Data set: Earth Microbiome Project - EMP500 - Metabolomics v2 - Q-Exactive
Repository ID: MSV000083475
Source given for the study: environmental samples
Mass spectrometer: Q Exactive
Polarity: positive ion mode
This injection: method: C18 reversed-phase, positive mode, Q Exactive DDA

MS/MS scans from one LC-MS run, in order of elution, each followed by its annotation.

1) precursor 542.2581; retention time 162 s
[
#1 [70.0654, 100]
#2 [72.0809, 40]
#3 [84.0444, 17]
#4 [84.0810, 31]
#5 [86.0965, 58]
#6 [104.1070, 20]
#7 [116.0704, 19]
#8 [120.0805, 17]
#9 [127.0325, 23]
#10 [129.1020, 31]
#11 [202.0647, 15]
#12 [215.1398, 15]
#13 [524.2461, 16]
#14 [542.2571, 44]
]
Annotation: Ion C25H37N5NaO7+, likely [M+Na]+ of C25H37N5O7; structure open. Another ion of the same compound would help confirm this.
Peak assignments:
542.2571 = C25H37N5NaO7+ (precursor)
524.2461 = C25H35N5NaO6+
215.1398 = C13H20NaO+
202.0647 = C15H8N+
129.1020 = C6H13N2O+
120.0805 = C8H10N+
116.0704 = C5H10NO2+
104.1070 = C5H14NO+
86.0965 = C5H12N+
84.0810 = C5H10N+
84.0444 = C4H6NO+
72.0809 = C4H10N+
70.0654 = C4H8N+

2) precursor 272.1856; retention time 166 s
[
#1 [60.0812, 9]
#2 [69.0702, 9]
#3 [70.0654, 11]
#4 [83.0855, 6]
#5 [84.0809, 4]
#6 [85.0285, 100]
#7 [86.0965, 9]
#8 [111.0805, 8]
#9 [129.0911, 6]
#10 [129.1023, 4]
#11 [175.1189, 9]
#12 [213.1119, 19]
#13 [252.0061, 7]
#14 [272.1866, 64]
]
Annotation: Fragments are those of a acylcarnitine. Mass fits CAR 7:1, C14H25NO4, as [M+H]+.
Peak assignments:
272.1866 = C14H26NO4+ (precursor)
213.1119 = C11H17O4+
129.0911 = C7H13O2+
111.0805 = C7H11O+
86.0965 = C5H12N+
85.0285 = C4H5O2+
83.0855 = C6H11+
70.0654 = C4H8N+
69.0702 = C5H9+
60.0812 = C3H10N+

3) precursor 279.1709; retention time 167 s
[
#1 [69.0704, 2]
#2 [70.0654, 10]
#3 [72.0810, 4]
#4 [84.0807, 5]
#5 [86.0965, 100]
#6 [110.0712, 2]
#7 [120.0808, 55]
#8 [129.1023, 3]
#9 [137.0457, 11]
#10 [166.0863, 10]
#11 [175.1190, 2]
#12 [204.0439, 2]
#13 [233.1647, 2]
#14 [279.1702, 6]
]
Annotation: [M+H]+ of H-Leu-Phe-OH (C15H22N2O3); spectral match. CC(C)CC(N)C(=O)NC(Cc1ccccc1)C(=O)O No standard was run, so an isomer is possible.
Peak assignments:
279.1702 = C15H23N2O3+ (precursor)
166.0863 = C9H12NO2+
129.1023 = C6H13N2O+
120.0808 = C8H10N+
86.0965 = C5H12N+
84.0807 = C5H10N+
72.0810 = C4H10N+
70.0654 = C4H8N+
69.0704 = C5H9+

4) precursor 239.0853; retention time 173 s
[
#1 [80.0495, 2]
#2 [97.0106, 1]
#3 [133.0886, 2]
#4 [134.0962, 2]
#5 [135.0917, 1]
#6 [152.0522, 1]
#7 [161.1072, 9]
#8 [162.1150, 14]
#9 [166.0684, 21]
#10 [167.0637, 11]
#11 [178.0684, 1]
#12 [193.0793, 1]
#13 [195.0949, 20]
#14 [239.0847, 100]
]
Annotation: The ion is C11H15N2O2S+.
Peak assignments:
239.0847 = C11H15N2O2S+ (precursor)
195.0949 = C10H15N2S+
193.0793 = C10H13N2S+
178.0684 = C10H12NS+
167.0637 = C8H11N2S+
166.0684 = C9H12NS+
162.1150 = C10H14N2+•
161.1072 = C10H13N2+
152.0522 = C8H10NS+
135.0917 = C8H11N2+
134.0962 = C9H12N+
80.0495 = C5H6N+

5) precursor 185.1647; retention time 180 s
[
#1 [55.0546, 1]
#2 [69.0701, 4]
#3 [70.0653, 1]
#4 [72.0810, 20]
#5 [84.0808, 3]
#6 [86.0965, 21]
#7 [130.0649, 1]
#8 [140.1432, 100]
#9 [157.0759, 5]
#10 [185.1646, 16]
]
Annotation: The ion is C10H21N2O+.
Peak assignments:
185.1646 = C10H21N2O+ (precursor)
140.1432 = C9H18N+
86.0965 = C5H12N+
72.0810 = C4H10N+
69.0701 = C5H9+

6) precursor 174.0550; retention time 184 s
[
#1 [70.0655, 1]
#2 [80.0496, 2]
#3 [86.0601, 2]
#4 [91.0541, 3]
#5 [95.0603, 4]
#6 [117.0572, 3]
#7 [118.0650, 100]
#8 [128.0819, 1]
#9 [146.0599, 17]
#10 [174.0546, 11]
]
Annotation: The ion is C10H8NO2+.
Peak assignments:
174.0546 = C10H8NO2+ (precursor)
146.0599 = C9H8NO+
118.0650 = C8H8N+

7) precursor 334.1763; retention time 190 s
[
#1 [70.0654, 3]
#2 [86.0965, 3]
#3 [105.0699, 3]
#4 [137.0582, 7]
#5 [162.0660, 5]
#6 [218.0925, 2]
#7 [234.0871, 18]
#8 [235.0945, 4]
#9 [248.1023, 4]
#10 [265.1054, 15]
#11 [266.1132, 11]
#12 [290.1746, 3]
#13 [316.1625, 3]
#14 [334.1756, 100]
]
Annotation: Level 4: C17H23N3O4 | [M+H]+.
Peak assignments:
334.1756 = C17H24N3O4+ (precursor)
266.1132 = C12H16N3O4+
265.1054 = C12H15N3O4+•
248.1023 = C12H14N3O3+
235.0945 = C11H13N3O3+•
234.0871 = C11H12N3O3+
218.0925 = C11H12N3O2+
162.0660 = C8H8N3O+
137.0582 = C6H7N3O+•
105.0699 = C8H9+
86.0965 = C5H12N+
70.0654 = C4H8N+

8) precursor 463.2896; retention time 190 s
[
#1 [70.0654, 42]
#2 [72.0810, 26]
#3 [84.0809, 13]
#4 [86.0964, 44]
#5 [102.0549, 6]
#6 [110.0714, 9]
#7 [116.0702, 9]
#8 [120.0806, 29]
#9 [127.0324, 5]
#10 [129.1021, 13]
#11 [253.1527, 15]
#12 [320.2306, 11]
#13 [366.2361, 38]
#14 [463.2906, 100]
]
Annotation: Ion C22H40N4NaO5+, likely [M+Na]+ of C22H40N4O5; structure open.
Peak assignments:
463.2906 = C22H40N4NaO5+ (precursor)
366.2361 = C17H33N3NaO4+
320.2306 = C16H31N3NaO2+
253.1527 = C11H22N2NaO3+
129.1021 = C6H13N2O+
120.0806 = C8H10N+
116.0702 = C5H10NO2+
110.0714 = C5H8N3+
102.0549 = C4H8NO2+
86.0964 = C5H12N+
84.0809 = C5H10N+
72.0810 = C4H10N+
70.0654 = C4H8N+

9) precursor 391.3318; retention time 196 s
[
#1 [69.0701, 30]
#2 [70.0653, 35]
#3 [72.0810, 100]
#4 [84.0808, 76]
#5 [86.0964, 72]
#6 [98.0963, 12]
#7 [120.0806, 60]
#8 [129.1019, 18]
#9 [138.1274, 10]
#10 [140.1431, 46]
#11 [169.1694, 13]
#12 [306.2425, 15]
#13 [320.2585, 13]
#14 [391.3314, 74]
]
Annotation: The ion is C24H43N2O2+.
Peak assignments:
391.3314 = C24H43N2O2+ (precursor)
320.2585 = C20H34NO2+
306.2425 = C19H32NO2+
169.1694 = C10H21N2+
140.1431 = C9H18N+
138.1274 = C9H16N+
129.1019 = C6H13N2O+
120.0806 = C8H10N+
98.0963 = C6H12N+
86.0964 = C5H12N+
84.0808 = C5H10N+
72.0810 = C4H10N+
70.0653 = C4H8N+
69.0701 = C5H9+

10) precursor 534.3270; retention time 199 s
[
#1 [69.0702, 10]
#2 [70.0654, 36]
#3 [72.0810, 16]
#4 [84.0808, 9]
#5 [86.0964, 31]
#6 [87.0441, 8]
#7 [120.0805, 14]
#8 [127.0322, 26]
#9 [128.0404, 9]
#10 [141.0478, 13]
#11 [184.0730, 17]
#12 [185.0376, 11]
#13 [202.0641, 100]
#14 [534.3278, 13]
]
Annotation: Ion C25H45N5NaO6+, likely [M+Na]+ of C25H45N5O6; structure open. Another ion of the same compound would help confirm this.
Peak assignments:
534.3278 = C25H45N5NaO6+ (precursor)
202.0641 = C15H8N+
184.0730 = C10H11NNaO+
120.0805 = C8H10N+
87.0441 = C4H7O2+
86.0964 = C5H12N+
84.0808 = C5H10N+
72.0810 = C4H10N+
70.0654 = C4H8N+
69.0702 = C5H9+

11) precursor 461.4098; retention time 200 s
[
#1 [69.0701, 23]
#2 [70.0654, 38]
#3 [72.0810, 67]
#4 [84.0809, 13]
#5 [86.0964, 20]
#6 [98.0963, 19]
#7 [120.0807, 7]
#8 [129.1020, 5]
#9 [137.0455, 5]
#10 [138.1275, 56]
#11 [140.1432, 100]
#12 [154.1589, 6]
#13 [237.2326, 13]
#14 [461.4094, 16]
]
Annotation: Ion C29H53N2O2+, likely [M+H]+ of C29H52N2O2; structure open.
Peak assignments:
461.4094 = C29H53N2O2+ (precursor)
237.2326 = C15H29N2+
154.1589 = C10H20N+
140.1432 = C9H18N+
138.1275 = C9H16N+
129.1020 = C6H13N2O+
120.0807 = C8H10N+
98.0963 = C6H12N+
86.0964 = C5H12N+
84.0809 = C5H10N+
72.0810 = C4H10N+
70.0654 = C4H8N+
69.0701 = C5H9+

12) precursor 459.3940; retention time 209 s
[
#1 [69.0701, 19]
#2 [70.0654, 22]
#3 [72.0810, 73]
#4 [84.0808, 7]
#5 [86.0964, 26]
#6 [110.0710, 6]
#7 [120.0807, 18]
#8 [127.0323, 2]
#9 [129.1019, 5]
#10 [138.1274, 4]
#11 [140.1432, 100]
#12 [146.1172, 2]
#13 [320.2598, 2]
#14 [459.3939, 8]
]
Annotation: The ion is C29H51N2O2+.
Peak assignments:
459.3939 = C29H51N2O2+ (precursor)
140.1432 = C9H18N+
138.1274 = C9H16N+
129.1019 = C6H13N2O+
120.0807 = C8H10N+
86.0964 = C5H12N+
84.0808 = C5H10N+
72.0810 = C4H10N+
70.0654 = C4H8N+
69.0701 = C5H9+

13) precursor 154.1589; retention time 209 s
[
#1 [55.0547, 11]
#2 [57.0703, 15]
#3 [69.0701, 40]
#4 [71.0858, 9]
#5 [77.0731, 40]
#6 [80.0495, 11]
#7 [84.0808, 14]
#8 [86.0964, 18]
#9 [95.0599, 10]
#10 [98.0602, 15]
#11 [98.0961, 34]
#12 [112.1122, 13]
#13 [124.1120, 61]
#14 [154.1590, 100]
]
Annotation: The ion is C10H20N+.
Peak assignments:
154.1590 = C10H20N+ (precursor)
124.1120 = C8H14N+
112.1122 = C7H14N+
98.0961 = C6H12N+
86.0964 = C5H12N+
84.0808 = C5H10N+
71.0858 = C5H11+
69.0701 = C5H9+
57.0703 = C4H9+
55.0547 = C4H7+

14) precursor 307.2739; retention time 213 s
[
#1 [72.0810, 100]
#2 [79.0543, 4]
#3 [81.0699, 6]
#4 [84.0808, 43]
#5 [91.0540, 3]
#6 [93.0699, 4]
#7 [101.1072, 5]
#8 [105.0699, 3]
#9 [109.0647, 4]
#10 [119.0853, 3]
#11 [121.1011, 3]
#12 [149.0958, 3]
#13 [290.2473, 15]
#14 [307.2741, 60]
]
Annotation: Ion C19H35N2O+, likely [M+H]+ of C19H34N2O; structure open.
Peak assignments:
307.2741 = C19H35N2O+ (precursor)
290.2473 = C19H32NO+
101.1072 = C5H13N2+
93.0699 = C7H9+
84.0808 = C5H10N+
81.0699 = C6H9+
79.0543 = C6H7+
72.0810 = C4H10N+
Possible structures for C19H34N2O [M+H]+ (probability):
CC(C)=CCCC(C)=CCCC(C)=CC(=O)NCCCCN (in silico): 12%
something else: 88%

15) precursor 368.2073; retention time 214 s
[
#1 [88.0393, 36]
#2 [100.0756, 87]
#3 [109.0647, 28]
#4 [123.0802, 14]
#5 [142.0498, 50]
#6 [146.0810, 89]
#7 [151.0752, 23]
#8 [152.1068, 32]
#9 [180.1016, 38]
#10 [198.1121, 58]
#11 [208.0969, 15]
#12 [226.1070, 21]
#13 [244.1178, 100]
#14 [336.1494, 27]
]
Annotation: The ion is C19H30NO6+.
Peak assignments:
244.1178 = C11H18NO5+
226.1070 = C11H16NO4+
208.0969 = C11H14NO3+
198.1121 = C10H16NO3+
180.1016 = C10H14NO2+
152.1068 = C9H14NO+
151.0752 = C9H11O2+
146.0810 = C6H12NO3+
142.0498 = C6H8NO3+
123.0802 = C8H11O+
109.0647 = C7H9O+
100.0756 = C5H10NO+
88.0393 = C3H6NO2+

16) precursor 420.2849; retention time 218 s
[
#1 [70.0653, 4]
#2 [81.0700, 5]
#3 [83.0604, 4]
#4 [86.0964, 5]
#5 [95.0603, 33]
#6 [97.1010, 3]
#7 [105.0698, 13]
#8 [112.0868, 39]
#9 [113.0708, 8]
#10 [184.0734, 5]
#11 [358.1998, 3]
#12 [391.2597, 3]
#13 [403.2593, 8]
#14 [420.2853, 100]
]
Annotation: Ion C23H38N3O4+, likely [M+H]+ of C23H37N3O4; structure open.
Peak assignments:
420.2853 = C23H38N3O4+ (precursor)
403.2593 = C23H35N2O4+
391.2597 = C22H35N2O4+
184.0734 = C9H12O4+•
113.0708 = C5H9N2O+
112.0868 = C5H10N3+
105.0698 = C8H9+
97.1010 = C7H13+
95.0603 = C5H7N2+
86.0964 = C5H12N+
83.0604 = C4H7N2+
81.0700 = C6H9+
70.0653 = C4H8N+

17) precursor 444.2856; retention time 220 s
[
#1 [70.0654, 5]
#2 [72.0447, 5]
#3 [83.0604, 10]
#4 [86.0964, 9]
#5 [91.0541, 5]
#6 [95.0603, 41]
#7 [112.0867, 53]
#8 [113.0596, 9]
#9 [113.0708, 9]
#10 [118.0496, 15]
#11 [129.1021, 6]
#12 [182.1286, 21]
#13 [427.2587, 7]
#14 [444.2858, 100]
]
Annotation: Ion C25H38N3O4+; neutral C25H37N3O4, RDBE 9; structure open.
Peak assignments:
444.2858 = C25H38N3O4+ (precursor)
427.2587 = C25H35N2O4+
182.1286 = C9H16N3O+
129.1021 = C6H13N2O+
118.0496 = C4H8NO3+
113.0708 = C5H9N2O+
113.0596 = C6H9O2+
112.0867 = C5H10N3+
95.0603 = C5H7N2+
91.0541 = C7H7+
86.0964 = C5H12N+
83.0604 = C4H7N2+
72.0447 = C3H6NO+
70.0654 = C4H8N+

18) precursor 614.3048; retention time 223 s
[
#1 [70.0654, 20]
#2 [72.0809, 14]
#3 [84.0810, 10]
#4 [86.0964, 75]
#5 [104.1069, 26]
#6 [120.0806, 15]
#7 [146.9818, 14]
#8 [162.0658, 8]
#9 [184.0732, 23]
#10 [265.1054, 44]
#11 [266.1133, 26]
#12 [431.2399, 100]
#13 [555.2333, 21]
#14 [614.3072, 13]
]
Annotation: Ion C28H50NNaO10P+, likely [M+Na]+ of C28H50NO10P; structure open.
Peak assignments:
614.3072 = C28H50NNaO10P+ (precursor)
555.2333 = C25H41NaO10P+
266.1133 = C8H22NNaO5P+
265.1054 = C12H18NaO5+
146.9818 = C2H5NaO4P+
120.0806 = C8H10N+
104.1069 = C5H14NO+
86.0964 = C5H12N+
84.0810 = C5H10N+
72.0809 = C4H10N+
70.0654 = C4H8N+
Possible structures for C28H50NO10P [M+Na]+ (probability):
2-(prostaglandin E2)-glycero-3-phosphocholine, CCCCCC(O)C=CC1C(O)CC(=O)C1CC=CCCCC(=O)OC(CO)COP(=O)([O-])OCC[N+](C)(C)C: 6%
2-(prostaglandin H2)-glycero-3-phosphocholine, CCCCCC(O)C=CC1C2CC(OO2)C1CC=CCCCC(=O)OC(CO)COP(=O)([O-])OCC[N+](C)(C)C: 5%
something else: 89%

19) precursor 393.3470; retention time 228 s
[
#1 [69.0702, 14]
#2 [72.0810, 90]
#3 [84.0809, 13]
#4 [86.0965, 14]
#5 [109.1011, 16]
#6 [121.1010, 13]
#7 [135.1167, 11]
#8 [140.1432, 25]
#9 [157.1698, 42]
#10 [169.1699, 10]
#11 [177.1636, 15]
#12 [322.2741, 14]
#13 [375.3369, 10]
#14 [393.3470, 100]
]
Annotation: The ion is C24H45N2O2+.
Peak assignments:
393.3470 = C24H45N2O2+ (precursor)
375.3369 = C24H43N2O+
322.2741 = C20H36NO2+
177.1636 = C13H21+
169.1699 = C10H21N2+
157.1698 = C9H21N2+
140.1432 = C9H18N+
135.1167 = C10H15+
121.1010 = C9H13+
109.1011 = C8H13+
86.0965 = C5H12N+
84.0809 = C5H10N+
72.0810 = C4H10N+
69.0702 = C5H9+

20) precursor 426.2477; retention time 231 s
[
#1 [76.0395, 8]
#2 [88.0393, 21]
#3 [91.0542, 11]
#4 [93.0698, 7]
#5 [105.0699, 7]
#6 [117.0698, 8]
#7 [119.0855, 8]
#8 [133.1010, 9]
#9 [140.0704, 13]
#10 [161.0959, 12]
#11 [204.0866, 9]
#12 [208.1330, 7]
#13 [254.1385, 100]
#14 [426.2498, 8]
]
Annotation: Best ion formula, uncertain: C22H36NO7+.
Peak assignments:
426.2498 = C22H36NO7+ (precursor)
254.1385 = C13H20NO4+
208.1330 = C12H18NO2+
204.0866 = C8H14NO5+
161.0959 = C11H13O+
140.0704 = C7H10NO2+
133.1010 = C10H13+
119.0855 = C9H11+
117.0698 = C9H9+
105.0699 = C8H9+
93.0698 = C7H9+
91.0542 = C7H7+
88.0393 = C3H6NO2+
76.0395 = C2H6NO2+

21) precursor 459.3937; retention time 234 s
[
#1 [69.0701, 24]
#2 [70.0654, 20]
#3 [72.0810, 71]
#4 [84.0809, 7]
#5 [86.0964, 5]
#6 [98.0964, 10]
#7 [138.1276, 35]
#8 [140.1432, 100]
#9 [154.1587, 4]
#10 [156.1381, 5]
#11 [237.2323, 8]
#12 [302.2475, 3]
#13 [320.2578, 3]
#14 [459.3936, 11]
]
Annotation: The ion is C29H51N2O2+.
Peak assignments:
459.3936 = C29H51N2O2+ (precursor)
237.2323 = C15H29N2+
156.1381 = C9H18NO+
140.1432 = C9H18N+
138.1276 = C9H16N+
98.0964 = C6H12N+
86.0964 = C5H12N+
84.0809 = C5H10N+
72.0810 = C4H10N+
70.0654 = C4H8N+
69.0701 = C5H9+

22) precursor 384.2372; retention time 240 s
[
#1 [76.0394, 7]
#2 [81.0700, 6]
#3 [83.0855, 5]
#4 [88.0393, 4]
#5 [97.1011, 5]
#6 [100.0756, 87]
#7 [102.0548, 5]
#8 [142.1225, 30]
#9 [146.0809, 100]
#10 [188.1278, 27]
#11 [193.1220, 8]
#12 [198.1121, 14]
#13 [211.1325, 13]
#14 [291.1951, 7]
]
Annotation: Best ion formula, uncertain: C20H34NO6+.
Peak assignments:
291.1951 = C18H27O3+
211.1325 = C12H19O3+
198.1121 = C10H16NO3+
193.1220 = C12H17O2+
188.1278 = C9H18NO3+
146.0809 = C6H12NO3+
142.1225 = C8H16NO+
102.0548 = C4H8NO2+
100.0756 = C5H10NO+
97.1011 = C7H13+
88.0393 = C3H6NO2+
83.0855 = C6H11+
81.0700 = C6H9+
76.0394 = C2H6NO2+

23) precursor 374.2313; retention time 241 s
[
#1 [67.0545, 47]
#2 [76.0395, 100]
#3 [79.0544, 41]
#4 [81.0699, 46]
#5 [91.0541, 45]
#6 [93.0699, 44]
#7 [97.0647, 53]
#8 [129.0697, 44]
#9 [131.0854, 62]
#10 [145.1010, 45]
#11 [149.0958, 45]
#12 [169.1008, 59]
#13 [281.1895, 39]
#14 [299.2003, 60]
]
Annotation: The ion is C22H32NO4+. Likely class: Carboxylic acids and derivatives.
Peak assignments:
299.2003 = C20H27O2+
281.1895 = C20H25O+
169.1008 = C13H13+
149.0958 = C10H13O+
145.1010 = C11H13+
129.0697 = C10H9+
97.0647 = C6H9O+
93.0699 = C7H9+
91.0541 = C7H7+
81.0699 = C6H9+
79.0544 = C6H7+
76.0395 = C2H6NO2+
67.0545 = C5H7+

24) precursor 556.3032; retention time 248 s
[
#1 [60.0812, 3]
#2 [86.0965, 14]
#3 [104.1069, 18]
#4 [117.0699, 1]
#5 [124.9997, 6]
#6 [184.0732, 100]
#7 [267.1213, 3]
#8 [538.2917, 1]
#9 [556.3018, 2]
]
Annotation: The ion is C28H47NO8P+.
Peak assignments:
556.3018 = C28H47NO8P+ (precursor)
184.0732 = C5H15NO4P+
124.9997 = C2H6O4P+
104.1069 = C5H14NO+
86.0965 = C5H12N+

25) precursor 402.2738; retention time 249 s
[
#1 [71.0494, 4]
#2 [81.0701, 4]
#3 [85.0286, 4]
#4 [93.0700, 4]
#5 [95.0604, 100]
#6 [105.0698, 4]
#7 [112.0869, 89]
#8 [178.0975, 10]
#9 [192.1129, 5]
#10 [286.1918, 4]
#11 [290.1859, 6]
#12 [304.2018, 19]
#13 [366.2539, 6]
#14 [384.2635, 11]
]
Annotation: Best ion formula, uncertain: C23H36N3O3+.
Peak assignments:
384.2635 = C23H34N3O2+
366.2539 = C23H32N3O+
304.2018 = C17H26N3O2+
290.1859 = C16H24N3O2+
286.1918 = C17H24N3O+
192.1129 = C10H14N3O+
178.0975 = C9H12N3O+
112.0869 = C5H10N3+
105.0698 = C8H9+
95.0604 = C5H7N2+
81.0701 = C6H9+
71.0494 = C4H7O+

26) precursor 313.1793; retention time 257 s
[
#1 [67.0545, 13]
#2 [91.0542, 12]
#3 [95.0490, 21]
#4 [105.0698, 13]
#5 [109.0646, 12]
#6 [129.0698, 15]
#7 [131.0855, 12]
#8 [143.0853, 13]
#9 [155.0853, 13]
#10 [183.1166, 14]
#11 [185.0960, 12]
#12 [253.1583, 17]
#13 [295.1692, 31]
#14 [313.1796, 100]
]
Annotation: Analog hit: prostaglandin J2 | CCCCCC(O)C=CC1=C(C=CCCCCC(=O)O)CCC1=O | [M+H-H2O]+ | delta -4.0313 | -H4. Ion formula C20H25O3+. The link is tentative.
Peak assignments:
313.1796 = C20H25O3+ (precursor)
295.1692 = C20H23O2+
185.0960 = C13H13O+
183.1166 = C14H15+
155.0853 = C12H11+
143.0853 = C11H11+
129.0698 = C10H9+
105.0698 = C8H9+
95.0490 = C6H7O+
91.0542 = C7H7+
67.0545 = C5H7+

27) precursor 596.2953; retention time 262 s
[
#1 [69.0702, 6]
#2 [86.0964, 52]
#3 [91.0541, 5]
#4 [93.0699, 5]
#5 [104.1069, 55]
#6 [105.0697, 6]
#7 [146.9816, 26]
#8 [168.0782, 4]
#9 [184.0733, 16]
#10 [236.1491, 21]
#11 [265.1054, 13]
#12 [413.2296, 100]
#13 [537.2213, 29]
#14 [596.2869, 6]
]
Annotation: Ion C28H48NNaO9P+, likely [M+Na]+ of C28H48NO9P; structure open.
Peak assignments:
537.2213 = C25H39NaO9P+
265.1054 = C12H18NaO5+
236.1491 = C10H22NO5+
146.9816 = C2H5NaO4P+
105.0697 = C8H9+
104.1069 = C5H14NO+
93.0699 = C7H9+
91.0541 = C7H7+
86.0964 = C5H12N+
69.0702 = C5H9+

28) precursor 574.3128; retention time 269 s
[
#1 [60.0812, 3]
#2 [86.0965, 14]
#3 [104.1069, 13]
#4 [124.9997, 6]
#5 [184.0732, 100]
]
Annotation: The ion is C28H49NO9P+.
Peak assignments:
184.0732 = C5H15NO4P+
124.9997 = C2H6O4P+
104.1069 = C5H14NO+
86.0965 = C5H12N+

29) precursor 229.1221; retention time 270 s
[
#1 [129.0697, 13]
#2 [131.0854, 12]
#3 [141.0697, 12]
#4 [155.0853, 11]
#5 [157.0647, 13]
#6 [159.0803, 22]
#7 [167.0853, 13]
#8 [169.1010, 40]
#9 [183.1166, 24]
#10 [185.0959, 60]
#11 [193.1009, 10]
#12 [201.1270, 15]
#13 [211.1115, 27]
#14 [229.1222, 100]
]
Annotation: The ion is C15H17O2+.
Peak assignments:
229.1222 = C15H17O2+ (precursor)
211.1115 = C15H15O+
201.1270 = C14H17O+
193.1009 = C15H13+
185.0959 = C13H13O+
183.1166 = C14H15+
169.1010 = C13H13+
167.0853 = C13H11+
159.0803 = C11H11O+
157.0647 = C11H9O+
155.0853 = C12H11+
141.0697 = C11H9+
129.0697 = C10H9+

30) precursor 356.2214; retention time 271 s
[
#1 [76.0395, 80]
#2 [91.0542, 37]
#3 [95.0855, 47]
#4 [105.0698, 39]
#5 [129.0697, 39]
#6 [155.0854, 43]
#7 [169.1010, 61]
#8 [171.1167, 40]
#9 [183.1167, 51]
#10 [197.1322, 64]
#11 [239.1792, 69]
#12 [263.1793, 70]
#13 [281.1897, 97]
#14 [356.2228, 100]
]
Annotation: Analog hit: FA 20:5 amide of glycine | [M+H]+ | delta -4.0313 | -H4. Formula C22H29NO3, [M+H]+. The scaffold is a hypothesis.
Peak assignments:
356.2228 = C22H30NO3+ (precursor)
263.1793 = C20H23+
239.1792 = C18H23+
197.1322 = C15H17+
183.1167 = C14H15+
171.1167 = C13H15+
169.1010 = C13H13+
155.0854 = C12H11+
129.0697 = C10H9+
105.0698 = C8H9+
95.0855 = C7H11+
91.0542 = C7H7+
76.0395 = C2H6NO2+
